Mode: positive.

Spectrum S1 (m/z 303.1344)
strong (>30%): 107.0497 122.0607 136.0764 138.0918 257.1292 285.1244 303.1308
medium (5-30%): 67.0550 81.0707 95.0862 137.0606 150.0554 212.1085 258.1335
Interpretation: Ion formula C16H19N2O4+; adduct and structure open. (p = 0.98). Observed at 9.2 min.
Peak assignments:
285.1244 C16H17N2O3+ (loss of H2O)
257.1292 C15H17N2O2+ (loss of CH2O2)
212.1085 C14H14NO+ (loss of C2H5NO3)
150.0554 C8H8NO2+ (loss of C8H11NO2)
138.0918 C8H12NO+ (loss of C8H7NO3)
137.0606 C8H9O2+ (loss of C8H10N2O2)
136.0764 C8H10NO+ (loss of C8H9NO3)
122.0607 C7H8NO+ (loss of C9H11NO3)
107.0497 C7H7O+ (loss of C9H12N2O3)
95.0862 C7H11+
81.0707 C6H9+
67.0550 C5H7+

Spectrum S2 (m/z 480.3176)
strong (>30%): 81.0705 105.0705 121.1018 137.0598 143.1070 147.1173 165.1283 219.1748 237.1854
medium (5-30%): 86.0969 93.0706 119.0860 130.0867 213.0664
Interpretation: C23H46NO9+; most likely C23H42O9 as [M+NH4]+. No structure assigned. (p = 0.92). Observed at 9.2 min.
Peak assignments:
237.1854 C15H25O2+
219.1748 C15H23O+
165.1283 C11H17O+
147.1173 C11H15+
143.1070 C8H15O2+
137.0598 C8H9O2+
121.1018 C9H13+
119.0860 C9H11+
105.0705 C8H9+
93.0706 C7H9+
81.0705 C6H9+

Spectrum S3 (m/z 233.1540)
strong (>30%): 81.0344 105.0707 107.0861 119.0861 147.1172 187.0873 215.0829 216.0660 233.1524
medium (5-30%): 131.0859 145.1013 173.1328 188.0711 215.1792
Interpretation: Ion formula C15H21O2+; adduct and structure open. (p = 1.00). Observed at 9.2 min.
Peak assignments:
233.1524 C15H21O2+ (precursor)
173.1328 C13H17+ (loss of C2H4O2)
147.1172 C11H15+ (loss of C4H6O2)
145.1013 C11H13+ (loss of C4H8O2)
131.0859 C10H11+ (loss of C5H10O2)
119.0861 C9H11+ (loss of C6H10O2)
107.0861 C8H11+ (loss of C7H10O2)
105.0707 C8H9+ (loss of C7H12O2)
81.0344 C5H5O+ (loss of C10H16O)

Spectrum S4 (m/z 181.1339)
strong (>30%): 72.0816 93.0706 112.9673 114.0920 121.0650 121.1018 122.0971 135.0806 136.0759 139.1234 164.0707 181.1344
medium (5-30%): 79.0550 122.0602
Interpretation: Ion formula C10H17N2O+; adduct and structure open. (p = 0.99). Observed at 9.2 min.
Peak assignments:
181.1344 C10H17N2O+ (precursor)
139.1234 C8H15N2+ (loss of C2H2O)
136.0759 C8H10NO+ (loss of C2H7N)
135.0806 C9H11O+ (loss of CH6N2)
122.0971 C8H12N+ (loss of C2H5NO)
122.0602 C7H8NO+ (loss of C3H9N)
121.1018 C9H13+ (loss of CH4N2O)
121.0650 C8H9O+ (loss of C2H8N2)
114.0920 C6H12NO+ (loss of C4H5N)
93.0706 C7H9+ (loss of C3H8N2O)
79.0550 C6H7+ (loss of C4H10N2O)
72.0816 C4H10N+ (loss of C6H7NO)

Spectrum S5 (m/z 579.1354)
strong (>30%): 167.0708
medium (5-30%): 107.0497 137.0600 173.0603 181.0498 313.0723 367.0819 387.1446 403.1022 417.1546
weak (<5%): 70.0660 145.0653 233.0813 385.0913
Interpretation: C26H27O15+; most likely C26H26O15 as [M+H]+. No structure assigned. (p = 0.95). Observed at 9.2 min.
Peak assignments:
313.0723 C17H13O6+
233.0813 C13H13O4+
181.0498 C9H9O4+
173.0603 C11H9O2+
167.0708 C9H11O3+
137.0600 C8H9O2+
107.0497 C7H7O+

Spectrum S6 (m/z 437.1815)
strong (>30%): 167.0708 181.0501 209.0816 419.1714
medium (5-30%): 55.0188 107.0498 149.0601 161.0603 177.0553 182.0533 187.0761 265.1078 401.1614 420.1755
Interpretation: C22H29O9+; most likely C22H28O9 as [M+H]+. No structure assigned. (p = 1.00). Observed at 9.3 min.
Peak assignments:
419.1714 C22H27O8+ (loss of H2O)
401.1614 C22H25O7+ (loss of 2 H2O)
265.1078 C14H17O5+ (loss of C8H12O4)
209.0816 C11H13O4+
187.0761 C12H11O2+
181.0501 C9H9O4+
177.0553 C10H9O3+
167.0708 C9H11O3+
161.0603 C10H9O2+
149.0601 C9H9O2+
107.0498 C7H7O+
55.0188 C3H3O+
Chance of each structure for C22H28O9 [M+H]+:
COc1cc(CC(CO)C(CO)C(=O)c2cc(OC)c(O)c(OC)c2)cc(OC)c1O (in silico): 0.14
COc1cc(C2OC(c3cc(OC)c(O)c(OC)c3)C(CO)C2CO)cc(OC)c1O: 0.06
other: 0.80

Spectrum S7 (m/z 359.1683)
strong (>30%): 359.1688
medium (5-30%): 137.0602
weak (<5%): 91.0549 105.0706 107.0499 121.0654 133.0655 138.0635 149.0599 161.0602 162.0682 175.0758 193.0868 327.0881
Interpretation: C15H28NaO8+; most likely C15H28O8 as [M+Na]+. No structure assigned. This ion alone may not settle the call. (p = 0.91). Observed at 9.3 min.
Peak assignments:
359.1688 C15H28NaO8+ (precursor)
193.0868 C11H13O3+ (loss of C4H15NaO5)
175.0758 C11H11O2+ (loss of C4H17NaO6)
161.0602 C10H9O2+ (loss of C5H19NaO6)
149.0599 C9H9O2+
137.0602 C8H9O2+
133.0655 C9H9O+
121.0654 C8H9O+
107.0499 C7H7O+
105.0706 C8H9+
91.0549 C7H7+

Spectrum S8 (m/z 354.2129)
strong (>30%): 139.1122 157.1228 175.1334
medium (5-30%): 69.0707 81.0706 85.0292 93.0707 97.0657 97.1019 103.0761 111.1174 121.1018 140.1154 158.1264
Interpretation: C15H32NO8+; most likely C15H28O8 as [M+NH4]+. No structure assigned. (p = 0.96). Observed at 9.3 min.
Peak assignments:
175.1334 C9H19O3+ (loss of C6H13NO5)
157.1228 C9H17O2+ (loss of C6H15NO6)
139.1122 C9H15O+
121.1018 C9H13+
111.1174 C8H15+
103.0761 C5H11O2+
97.1019 C7H13+
97.0657 C6H9O+
93.0707 C7H9+
85.0292 C4H5O2+
81.0706 C6H9+
69.0707 C5H9+

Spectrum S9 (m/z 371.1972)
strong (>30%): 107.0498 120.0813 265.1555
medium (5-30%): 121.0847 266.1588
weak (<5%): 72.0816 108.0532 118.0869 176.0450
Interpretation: C21H27N2O4+; most likely C21H26N2O4 as [M+H]+. No structure assigned. (p = 1.00). Observed at 9.3 min.
Peak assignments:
265.1555 C14H21N2O3+ (loss of C7H6O)
120.0813 C8H10N+
107.0498 C7H7O+

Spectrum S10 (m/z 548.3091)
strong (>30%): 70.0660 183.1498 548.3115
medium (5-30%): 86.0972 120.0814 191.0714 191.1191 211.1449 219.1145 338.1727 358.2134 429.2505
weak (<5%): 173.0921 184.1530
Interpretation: C27H42N5O7+; most likely C27H41N5O7 as [M+H]+. No structure assigned. (p = 1.00). Observed at 9.3 min.
Peak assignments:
548.3115 C27H42N5O7+ (precursor)
358.2134 C20H28N3O3+ (loss of C7H14N2O4)
338.1727 C16H24N3O5+
219.1145 C12H15N2O2+
211.1449 C11H19N2O2+
191.1191 C11H15N2O+
191.0714 C11H11O3+
183.1498 C10H19N2O+
173.0921 C7H13N2O3+
120.0814 C8H10N+
86.0972 C5H12N+
70.0660 C4H8N+
Chance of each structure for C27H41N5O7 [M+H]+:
CCC(C)C(NC(=O)C1CCCN1)C(=O)NC(Cc1ccccc1)C(=O)NC(C)C(=O)NC(C(=O)O)C(C)O (in silico): 0.19
other: 0.81

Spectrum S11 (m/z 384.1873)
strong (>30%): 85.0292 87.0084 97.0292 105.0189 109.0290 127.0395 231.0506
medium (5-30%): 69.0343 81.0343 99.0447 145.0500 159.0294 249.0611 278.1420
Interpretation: C15H30NO10+; most likely C15H26O10 as [M+NH4]+. No structure assigned. (p = 0.98). Observed at 9.3 min.
Peak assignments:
159.0294 C6H7O5+
145.0500 C6H9O4+
127.0395 C6H7O3+
109.0290 C6H5O2+
105.0189 C3H5O4+
99.0447 C5H7O2+
97.0292 C5H5O2+
87.0084 C3H3O3+
85.0292 C4H5O2+
81.0343 C5H5O+
69.0343 C4H5O+
Chance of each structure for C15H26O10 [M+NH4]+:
CCCCOCCOC1OC(COC(=O)CC(=O)O)C(O)C(O)C1O (in silico): 0.19
other: 0.81

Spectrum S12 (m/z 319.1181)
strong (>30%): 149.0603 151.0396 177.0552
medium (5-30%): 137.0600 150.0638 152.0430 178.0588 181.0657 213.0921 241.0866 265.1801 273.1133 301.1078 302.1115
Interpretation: C17H19O6+; most likely C17H18O6 as [M+H]+. No structure assigned. (p = 0.99). Observed at 9.3 min.
Peak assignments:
301.1078 C17H17O5+ (loss of H2O)
273.1133 C16H17O4+ (loss of CH2O2)
241.0866 C15H13O3+ (loss of C2H6O3)
213.0921 C14H13O2+ (loss of C3H6O4)
181.0657 C13H9O+ (loss of C4H10O5)
177.0552 C10H9O3+ (loss of C7H10O3)
151.0396 C8H7O3+ (loss of C9H12O3)
149.0603 C9H9O2+ (loss of C8H10O4)
137.0600 C8H9O2+ (loss of C9H10O4)
Chance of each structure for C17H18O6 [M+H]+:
COc1cc(C(=O)C(CO)c2ccc(O)c(OC)c2)ccc1O: 0.11
Erone, COc1cc(C(=O)C(CO)Oc2ccccc2OC)ccc1O: 0.11
COc1ccc(C(=O)C(O)Cc2ccc(O)c(OC)c2)c(O)c1: 0.04
other: 0.74

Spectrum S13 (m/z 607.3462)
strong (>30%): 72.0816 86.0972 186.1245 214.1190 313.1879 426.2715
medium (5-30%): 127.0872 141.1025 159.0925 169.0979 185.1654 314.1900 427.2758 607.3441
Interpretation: C29H47N6O8+; most likely C29H46N6O8 as [M+H]+. No structure assigned. Likely class: Carboxylic acids and derivatives. (p = 0.99). Observed at 9.3 min.
Peak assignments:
607.3441 C29H47N6O8+ (precursor)
214.1190 C9H16N3O3+
186.1245 C8H16N3O2+
185.1654 C10H21N2O+
169.0979 C8H13N2O2+
159.0925 C10H11N2+
141.1025 C7H13N2O+
127.0872 C6H11N2O+
86.0972 C5H12N+
72.0816 C4H10N+

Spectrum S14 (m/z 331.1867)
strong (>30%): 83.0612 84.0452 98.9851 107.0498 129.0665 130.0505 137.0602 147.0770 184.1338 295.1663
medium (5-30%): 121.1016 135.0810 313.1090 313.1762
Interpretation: C15H27N2O6+; most likely C15H26N2O6 as [M+H]+. No structure assigned. (p = 0.99). Observed at 9.4 min.
Peak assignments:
295.1663 C15H23N2O4+ (loss of 2 H2O)
184.1338 C10H18NO2+ (loss of C5H9NO4)
147.0770 C5H11N2O3+ (loss of C10H16O3)
137.0602 C8H9O2+ (loss of C7H18N2O4)
135.0810 C9H11O+ (loss of C6H16N2O5)
130.0505 C5H8NO3+
129.0665 C5H9N2O2+
121.1016 C9H13+
107.0498 C7H7O+
84.0452 C4H6NO+
83.0612 C4H7N2+
Chance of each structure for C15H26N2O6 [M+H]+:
NC(=O)CCC(NC(=O)CCCCCCCCC(=O)O)C(=O)O (in silico): 0.12
other: 0.88

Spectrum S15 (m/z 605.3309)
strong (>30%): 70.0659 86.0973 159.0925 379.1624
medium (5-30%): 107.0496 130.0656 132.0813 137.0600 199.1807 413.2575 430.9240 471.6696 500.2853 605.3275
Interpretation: C29H45N6O8+; most likely C29H44N6O8 as [M+H]+. No structure assigned. Likely class: Polypeptides. (p = 0.95). Observed at 9.4 min.
Peak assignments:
605.3275 C29H45N6O8+ (precursor)
413.2575 C23H33N4O3+ (loss of C6H12N2O5)
379.1624 C17H23N4O6+
199.1807 C11H23N2O+
159.0925 C10H11N2+
137.0600 C8H9O2+
132.0813 C9H10N+
130.0656 C9H8N+
107.0496 C7H7O+
86.0973 C5H12N+
70.0659 C4H8N+

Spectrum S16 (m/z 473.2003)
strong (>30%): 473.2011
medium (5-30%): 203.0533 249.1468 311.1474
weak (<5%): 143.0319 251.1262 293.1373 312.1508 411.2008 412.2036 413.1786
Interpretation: C20H34NaO11+; most likely C20H34O11 as [M+Na]+. No structure assigned. (p = 0.99). Observed at 9.4 min.
Peak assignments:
473.2011 C20H34NaO11+ (precursor)
411.2008 C19H32NaO8+ (loss of CH2O3)
311.1474 C14H24NaO6+ (loss of C6H10O5)
293.1373 C14H22NaO5+ (loss of C6H12O6)
251.1262 C12H20NaO4+
249.1468 C13H22NaO3+
203.0533 C6H12NaO6+

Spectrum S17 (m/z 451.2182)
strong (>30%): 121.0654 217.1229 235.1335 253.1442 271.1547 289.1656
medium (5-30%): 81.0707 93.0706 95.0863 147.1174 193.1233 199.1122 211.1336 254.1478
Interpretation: C20H35O11+; most likely C20H34O11 as [M+H]+. No structure assigned. (p = 0.98). Observed at 9.4 min.
Peak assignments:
289.1656 C14H25O6+ (loss of C6H10O5)
271.1547 C14H23O5+ (loss of C6H12O6)
253.1442 C14H21O4+ (loss of C6H14O7)
235.1335 C14H19O3+
217.1229 C14H17O2+
211.1336 C12H19O3+
199.1122 C14H15O+
193.1233 C12H17O2+
147.1174 C11H15+
121.0654 C8H9O+
95.0863 C7H11+
93.0706 C7H9+
81.0707 C6H9+
Chance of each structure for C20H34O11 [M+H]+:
CC(CC=CCC(C)C(CC(=O)O)OC1OC(CO)C(O)C(O)C1O)C(O)CC(=O)O: 0.24
other: 0.76

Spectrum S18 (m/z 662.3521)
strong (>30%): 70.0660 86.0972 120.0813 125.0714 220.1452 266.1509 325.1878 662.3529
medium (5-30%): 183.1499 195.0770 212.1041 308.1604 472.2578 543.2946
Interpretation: C31H48N7O9+; most likely C31H47N7O9 as [M+H]+. No structure assigned. Likely class: Carboxylic acids and derivatives. (p = 0.99). Observed at 9.4 min.
Peak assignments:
662.3529 C31H48N7O9+ (precursor)
543.2946 C27H39N6O6+ (loss of C4H9NO3)
266.1509 C13H20N3O3+
220.1452 C12H18N3O+
212.1041 C9H14N3O3+
195.0770 C9H11N2O3+
183.1499 C10H19N2O+
125.0714 C6H9N2O+
120.0813 C8H10N+
86.0972 C5H12N+
70.0660 C4H8N+

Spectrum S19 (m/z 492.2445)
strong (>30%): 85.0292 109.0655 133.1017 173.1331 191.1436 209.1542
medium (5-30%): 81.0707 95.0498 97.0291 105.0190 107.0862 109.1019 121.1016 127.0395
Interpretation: Ion formula C22H38NO11+; adduct and structure open. (p = 1.00). Observed at 9.5 min.
Peak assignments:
209.1542 C13H21O2+
191.1436 C13H19O+
173.1331 C13H17+
133.1017 C10H13+
127.0395 C6H7O3+
121.1016 C9H13+
109.1019 C8H13+
109.0655 C7H9O+
107.0862 C8H11+
105.0190 C3H5O4+
97.0291 C5H5O2+
95.0498 C6H7O+
85.0292 C4H5O2+
81.0707 C6H9+

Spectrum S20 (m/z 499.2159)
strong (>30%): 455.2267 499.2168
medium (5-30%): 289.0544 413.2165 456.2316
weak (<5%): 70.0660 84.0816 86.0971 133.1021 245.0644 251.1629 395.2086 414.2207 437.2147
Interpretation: C22H36NaO11+; most likely C22H36O11 as [M+Na]+. No structure assigned. (p = 0.95). Observed at 9.5 min.
Peak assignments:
499.2168 C22H36NaO11+ (precursor)
455.2267 C21H36NaO9+ (loss of CO2)
413.2165 C19H34NaO8+ (loss of C3H2O3)
289.0544 C9H14NaO9+
251.1629 C13H24NaO3+
245.0644 C8H14NaO7+

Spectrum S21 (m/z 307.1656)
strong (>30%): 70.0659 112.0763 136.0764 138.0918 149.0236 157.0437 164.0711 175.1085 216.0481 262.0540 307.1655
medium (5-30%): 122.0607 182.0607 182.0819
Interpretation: Ion formula C16H23N2O4+; adduct and structure open. (p = 0.97). Observed at 9.5 min.
Peak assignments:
307.1655 C16H23N2O4+ (precursor)
182.0819 C9H12NO3+ (loss of C7H11NO)
175.1085 C7H15N2O3+ (loss of C9H8O)
164.0711 C9H10NO2+ (loss of C7H13NO2)
149.0236 C8H5O3+ (loss of C8H18N2O)
138.0918 C8H12NO+ (loss of C8H11NO3)
136.0764 C8H10NO+ (loss of C8H13NO3)
122.0607 C7H8NO+ (loss of C9H15NO3)
112.0763 C6H10NO+ (loss of C10H13NO3)
70.0659 C4H8N+

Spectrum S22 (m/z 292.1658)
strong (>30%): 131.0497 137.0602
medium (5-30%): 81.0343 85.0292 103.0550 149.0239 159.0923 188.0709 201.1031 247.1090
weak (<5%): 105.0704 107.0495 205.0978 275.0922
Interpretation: Level 4: C15H21N3O3 | [M+H]+. Observed at 9.5 min.
Peak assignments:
247.1090 C13H15N2O3+ (loss of C2H7N)
201.1031 C12H13N2O+ (loss of C3H9NO2)
188.0709 C11H10NO2+ (loss of C4H12N2O)
159.0923 C10H11N2+ (loss of C5H11NO3)
149.0239 C8H5O3+ (loss of C7H17N3)
137.0602 C8H9O2+ (loss of C7H13N3O)
131.0497 C9H7O+ (loss of C6H15N3O2)
107.0495 C7H7O+ (loss of C8H15N3O2)
105.0704 C8H9+ (loss of C7H13N3O3)
103.0550 C8H7+ (loss of C7H15N3O3)
85.0292 C4H5O2+
81.0343 C5H5O+

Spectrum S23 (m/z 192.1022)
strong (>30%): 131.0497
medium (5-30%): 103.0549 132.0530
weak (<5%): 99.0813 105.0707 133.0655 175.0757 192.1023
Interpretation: Ion formula C11H14NO2+; adduct and structure open. (p = 1.00). Observed at 9.5 min.
Peak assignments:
192.1023 C11H14NO2+ (precursor)
131.0497 C9H7O+ (loss of C2H7NO)
103.0549 C8H7+ (loss of C3H7NO2)

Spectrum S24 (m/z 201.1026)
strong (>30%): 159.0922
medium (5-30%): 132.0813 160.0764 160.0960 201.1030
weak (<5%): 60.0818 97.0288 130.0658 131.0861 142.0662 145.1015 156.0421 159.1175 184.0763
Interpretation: Ion formula C12H13N2O+; adduct and structure open. (p = 0.99). Observed at 9.5 min.
Peak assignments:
201.1030 C12H13N2O+ (precursor)
160.0764 C10H10NO+ (loss of C2H3N)
159.0922 C10H11N2+ (loss of C2H2O)
145.1015 C11H13+ (loss of CN2O)
132.0813 C9H10N+ (loss of C3H3NO)

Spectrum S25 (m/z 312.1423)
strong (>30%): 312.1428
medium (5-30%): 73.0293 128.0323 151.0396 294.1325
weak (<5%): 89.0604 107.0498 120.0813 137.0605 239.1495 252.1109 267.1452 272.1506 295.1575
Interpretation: C13H23NNaO6+; most likely C13H23NO6 as [M+Na]+. No structure assigned. (p = 0.94). Observed at 9.5 min.
Peak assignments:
312.1428 C13H23NNaO6+ (precursor)
294.1325 C13H21NNaO5+ (loss of H2O)
272.1506 C13H22NO5+ (loss of HNaO)
151.0396 C8H7O3+ (loss of C5H16NNaO3)
137.0605 C8H9O2+ (loss of C5H14NNaO4)
128.0323 C3H7NNaO3+ (loss of C10H16O3)
120.0813 C8H10N+ (loss of C5H13NaO6)
107.0498 C7H7O+
89.0604 C4H9O2+
73.0293 C3H5O2+
Chance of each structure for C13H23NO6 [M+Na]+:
O=C(O)CCCCCCCCC(=O)NC(CO)C(=O)O (in silico): 0.18
other: 0.82

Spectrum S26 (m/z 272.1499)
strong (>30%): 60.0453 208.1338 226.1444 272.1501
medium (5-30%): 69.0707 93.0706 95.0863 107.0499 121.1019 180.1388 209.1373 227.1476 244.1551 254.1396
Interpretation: Ion formula C13H22NO5+; adduct and structure open. (p = 0.99). Observed at 9.5 min.
Peak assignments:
272.1501 C13H22NO5+ (precursor)
254.1396 C13H20NO4+ (loss of H2O)
244.1551 C12H22NO4+ (loss of CO)
226.1444 C12H20NO3+ (loss of CH2O2)
208.1338 C12H18NO2+ (loss of CH2O2 + H2O)
180.1388 C11H18NO+ (loss of C2H4O4)
121.1019 C9H13+ (loss of C4H9NO5)
107.0499 C7H7O+ (loss of C6H15NO4)
95.0863 C7H11+ (loss of C6H11NO5)
93.0706 C7H9+ (loss of C6H13NO5)
69.0707 C5H9+
60.0453 C2H6NO+

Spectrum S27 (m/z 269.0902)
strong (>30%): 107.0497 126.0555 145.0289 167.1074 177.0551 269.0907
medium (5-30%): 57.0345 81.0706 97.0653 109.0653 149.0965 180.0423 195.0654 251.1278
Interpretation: Ion formula C13H14N2NaO3+; adduct and structure open. This ion alone may not settle the call. (p = 0.90). Observed at 9.5 min.
Peak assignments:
269.0907 C13H14N2NaO3+ (precursor)
180.0423 C10H7NNaO+ (loss of C3H7NO2)
177.0551 C10H9O3+ (loss of C3H5N2Na)
149.0965 C10H13O+ (loss of C3HN2NaO2)
145.0289 C9H5O2+ (loss of C4H9N2NaO)
126.0555 C6H8NO2+ (loss of C7H6NNaO)
109.0653 C7H9O+ (loss of C6H5N2NaO2)
107.0497 C7H7O+ (loss of C6H7N2NaO2)
97.0653 C6H9O+ (loss of C7H5N2NaO2)
81.0706 C6H9+ (loss of C7H5N2NaO3)
57.0345 C3H5O+

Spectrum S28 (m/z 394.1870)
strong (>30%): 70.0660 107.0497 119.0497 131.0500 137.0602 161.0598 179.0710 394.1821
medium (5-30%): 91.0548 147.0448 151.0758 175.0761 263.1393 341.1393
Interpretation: Ion formula C20H28NO7+; adduct and structure open. (p = 1.00). Observed at 9.6 min.
Peak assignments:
341.1393 C20H21O5+ (loss of 2 H2O + NH3)
179.0710 C10H11O3+
175.0761 C11H11O2+
161.0598 C10H9O2+
151.0758 C9H11O2+
147.0448 C9H7O2+
137.0602 C8H9O2+
131.0500 C9H7O+
119.0497 C8H7O+
107.0497 C7H7O+
91.0548 C7H7+

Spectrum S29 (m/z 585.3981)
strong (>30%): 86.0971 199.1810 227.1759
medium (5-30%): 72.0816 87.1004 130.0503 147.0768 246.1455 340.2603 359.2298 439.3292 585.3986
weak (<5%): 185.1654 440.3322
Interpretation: C28H53N6O7+; most likely C28H52N6O7 as [M+H]+. No structure assigned. (p = 1.00). Observed at 9.6 min.
Peak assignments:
585.3986 C28H53N6O7+ (precursor)
439.3292 C23H43N4O4+ (loss of C5H10N2O3)
359.2298 C16H31N4O5+
246.1455 C10H20N3O4+
227.1759 C12H23N2O2+
199.1810 C11H23N2O+
185.1654 C10H21N2O+
147.0768 C5H11N2O3+
130.0503 C5H8NO3+
86.0971 C5H12N+
72.0816 C4H10N+

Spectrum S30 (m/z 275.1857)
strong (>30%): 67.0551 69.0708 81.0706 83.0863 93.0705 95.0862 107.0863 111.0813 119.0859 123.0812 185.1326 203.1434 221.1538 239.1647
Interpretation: C14H27O5+; most likely C14H26O5 as [M+H]+. No structure assigned. (p = 0.86). Observed at 9.6 min.
Peak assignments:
239.1647 C14H23O3+ (loss of 2 H2O)
221.1538 C14H21O2+ (loss of 3 H2O)
203.1434 C14H19O+ (loss of H8O4)
185.1326 C14H17+ (loss of H10O5)
123.0812 C8H11O+ (loss of C6H16O4)
119.0859 C9H11+ (loss of C5H16O5)
111.0813 C7H11O+ (loss of C7H16O4)
107.0863 C8H11+ (loss of C6H16O5)
95.0862 C7H11+ (loss of C7H16O5)
93.0705 C7H9+ (loss of C7H18O5)
83.0863 C6H11+ (loss of C8H16O5)
81.0706 C6H9+ (loss of C8H18O5)
69.0708 C5H9+
67.0551 C5H7+

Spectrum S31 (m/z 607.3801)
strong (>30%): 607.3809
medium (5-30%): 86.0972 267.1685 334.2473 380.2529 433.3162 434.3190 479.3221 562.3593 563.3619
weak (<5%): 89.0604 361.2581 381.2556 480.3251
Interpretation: C28H52N6NaO7+; most likely C28H52N6O7 as [M+Na]+. No structure assigned. This ion alone may not settle the call. (p = 0.93). Observed at 9.6 min.
Peak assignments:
607.3809 C28H52N6NaO7+ (precursor)
562.3593 C27H49N5NaO6+ (loss of CH3NO)
86.0972 C5H12N+

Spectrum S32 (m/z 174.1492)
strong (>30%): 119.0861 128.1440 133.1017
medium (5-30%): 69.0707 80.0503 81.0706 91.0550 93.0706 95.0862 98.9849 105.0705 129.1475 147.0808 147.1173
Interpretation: C9H20NO2+; most likely C9H19NO2 as [M+H]+. No structure assigned. (p = 0.94). Observed at 9.6 min.
Peak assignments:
128.1440 C8H18N+ (loss of CH2O2)
95.0862 C7H11+ (loss of C2H9NO2)
93.0706 C7H9+ (loss of C2H11NO2)
91.0550 C7H7+ (loss of C2H13NO2)
81.0706 C6H9+ (loss of C3H11NO2)
80.0503 C5H6N+ (loss of C4H14O2)
69.0707 C5H9+ (loss of C4H11NO2)

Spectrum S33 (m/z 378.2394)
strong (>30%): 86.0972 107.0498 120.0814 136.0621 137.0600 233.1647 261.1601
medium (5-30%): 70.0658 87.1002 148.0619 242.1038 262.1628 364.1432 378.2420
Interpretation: C20H32N3O4+; most likely C20H31N3O4 as [M+H]+. No structure assigned. (p = 0.98). Observed at 9.7 min.
Peak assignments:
378.2420 C20H32N3O4+ (precursor)
148.0619 C5H10NO4+
137.0600 C8H9O2+
136.0621 C4H10NO4+
120.0814 C8H10N+
107.0498 C7H7O+
86.0972 C5H12N+
70.0658 C4H8N+
Chance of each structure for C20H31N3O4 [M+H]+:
Ile-Phe-Val, CCC(C)C(N)C(=O)NC(Cc1ccccc1)C(=O)NC(C(=O)O)C(C)C: 0.12
other: 0.88

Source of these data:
Sample origin: Cyrtopodium glutiniferum
Mass spectrometer: Q Exactive Plus
Preparation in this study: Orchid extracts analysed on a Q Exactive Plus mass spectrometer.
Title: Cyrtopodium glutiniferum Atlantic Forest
